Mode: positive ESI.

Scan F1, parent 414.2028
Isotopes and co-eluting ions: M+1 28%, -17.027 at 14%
70.066 (4%) C4H8N+
72.081 (2%) C4H10N+
73.972 (1%)
84.081 (23%) C5H10N+
86.097 (2%) C5H12N+
96.928 (1%)
110.071 (1%) C5H8N3+
116.070 (1%)
127.087 (1%)
129.102 (1%)
130.086 (6%) C6H12NO2+
155.082 (1%) C7H11N2O2+
224.095 (3%) C14H12N2O+•
225.102 (6%) C14H13N2O+ (loss of C8H15NO4)
285.124 (24%) C16H17N2O3+ (loss of C6H11NO2)
308.151 (2%)
353.175 (3%)
354.182 (1%) C20H24N3O3+ (loss of C2H4O2)
369.181 (14%) C21H25N2O4+ (loss of CH3NO)
414.203 (100%) C22H28N3O5+ precursor
Call: Ion C22H28N3O5+; neutral C22H27N3O5, RDBE 11; structure open. RT = 2.7 min CE 30.

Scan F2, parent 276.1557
72.081 (5%) C4H10N+
74.060 (7%) C3H8NO+
84.045 (6%) C4H6NO+ (loss of C7H16N2O4)
84.081 (4%) C5H10N+ (loss of C6H12N2O5)
86.097 (5%) C5H12N+ (loss of C6H10N2O5)
96.045 (4%) C5H6NO+ (loss of C6H16N2O4)
98.060 (6%) C5H8NO+ (loss of C6H14N2O4)
109.028 (3%)
118.086 (4%)
120.081 (3%)
126.055 (19%) C6H8NO2+ (loss of C5H14N2O3)
129.102 (5%) C6H13N2O+ (loss of C5H9NO4)
131.081 (3%)
138.055 (100%) C7H8NO2+ (loss of C4H14N2O3)
144.066 (23%) C6H10NO3+ (loss of C5H12N2O2)
159.077 (8%) C6H11N2O3+ (loss of C5H11NO2)
168.066 (28%) C8H10NO3+ (loss of C3H12N2O2)
173.129 (19%) C8H17N2O2+ (loss of C3H5NO3)
175.108 (5%) C7H15N2O3+ (loss of C4H7NO2)
186.076 (25%) C8H12NO4+ (loss of C3H10N2O)
201.124 (6%) C9H17N2O3+ (loss of C2H5NO2)
258.145 (2%)
Call: Likely formula C11H21N3O5 ([M+H]+, ion C11H22N3O5+). RT = 2.7 min CE 30.

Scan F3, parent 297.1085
70.029 (42%) C3H4NO+
70.065 (13%) C4H8N+
74.024 (14%) C2H4NO2+
84.081 (78%) C5H10N+
86.097 (27%) C5H12N+
88.039 (8%) C3H6NO2+
88.076 (11%) C4H10NO+
123.044 (11%) C7H7O2+ (loss of C6H10N2O4)
126.055 (53%) C6H8NO2+ (loss of C7H9NO4)
126.091 (13%) C7H12NO+ (loss of C6H5NO5)
128.107 (7%) C7H14NO+ (loss of C6H3NO5)
130.087 (39%) C6H12NO2+ (loss of C7H5NO4)
136.076 (91%) C8H10NO+ (loss of C5H7NO5)
147.114 (8%)
154.086 (11%) C8H12NO2+ (loss of C5H5NO4)
165.055 (51%) C9H9O3+ (loss of C4H8N2O3)
166.061 (71%)
182.081 (61%) C9H12NO3+ (loss of C4H5NO3)
210.113 (12%) C11H16NO3+ (loss of C2HNO3)
251.103 (100%) C12H15N2O4+ (loss of CH2O2)
255.134 (24%)
297.108 (92%) C13H17N2O6+ precursor
Call: Likely formula C13H16N2O6 ([M+H]+, ion C13H17N2O6+). RT = 2.7 min CE 30.
Ranked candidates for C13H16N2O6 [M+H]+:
  NC(CC(=O)NC(Cc1ccc(O)cc1)C(=O)O)C(=O)O: 22%
  Aspartyltyrosine, NC(CC(=O)O)C(=O)NC(Cc1ccc(O)cc1)C(=O)O: 13%
  none of these: 65%

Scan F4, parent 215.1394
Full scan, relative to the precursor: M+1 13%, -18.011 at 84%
55.055 (3%) C4H7+ (loss of C6H12N2O3)
70.065 (11%) C4H8N+ pyrrolinium (proline/pyrrolidine immonium)
72.081 (57%) C4H10N+ valine immonium
86.097 (7%) C5H12N+ (loss of C5H7NO3)
116.071 (100%) C5H10NO2+ from *N1CCCC1C(=O)O
141.102 (3%)
151.039 (3%)
198.077 (7%)
215.139 (24%) C10H19N2O3+ precursor
Call: Level 2: Valylproline | C10H18N2O3 | [M+H]+ | CC(C)C(N)C(=O)N1CCCC1C(=O)O. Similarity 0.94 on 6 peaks. RT = 2.7 min CE 30.

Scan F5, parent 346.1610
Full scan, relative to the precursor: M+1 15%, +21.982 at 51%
70.029 (4%) C3H4NO+
84.081 (62%) C5H10N+
88.040 (6%) C3H6NO2+
126.091 (3%) C7H12NO+
129.102 (17%) C6H13N2O+
130.086 (5%) C6H12NO2+
147.113 (5%) C6H15N2O2+ (loss of C8H9NO5)
158.045 (3%) C6H8NO4+ (loss of C8H16N2O3)
171.113 (6%) C8H15N2O2+ (loss of C6H9NO5)
189.124 (100%) C8H17N2O3+ (loss of C6H7NO4)
198.124 (3%)
199.108 (11%) C9H15N2O3+ (loss of C5H9NO4)
240.134 (20%) C11H18N3O3+ (loss of C3H6O4)
241.117 (5%)
258.145 (25%) C11H20N3O4+ (loss of C3H4O3)
282.145 (27%) C13H20N3O4+ (loss of CH2O2 + H2O)
286.140 (10%) C12H20N3O5+ (loss of C2H4O2)
300.156 (13%) C13H22N3O5+ (loss of CH2O2)
304.151 (19%) C12H22N3O6+ (loss of C2H2O)
310.139 (7%)
328.151 (17%) C14H22N3O6+ (loss of H2O)
346.161 (27%) C14H24N3O7+ precursor
Call: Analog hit: N5-Acetyl-N2-gamma-L-glutamyl-L-ornithine | CC(=O)NCCCC(NC(=O)CCC(N)C(=O)O)C(=O)O | [M+H]+ | delta +42.0106 | +C2H2O. So [M+H]+ of C14H23N3O7. The link is tentative. RT = 2.8 min CE 30.

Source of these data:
Instrument: Thermo Q Exactive Orbitrap
Run type: pooled QC
This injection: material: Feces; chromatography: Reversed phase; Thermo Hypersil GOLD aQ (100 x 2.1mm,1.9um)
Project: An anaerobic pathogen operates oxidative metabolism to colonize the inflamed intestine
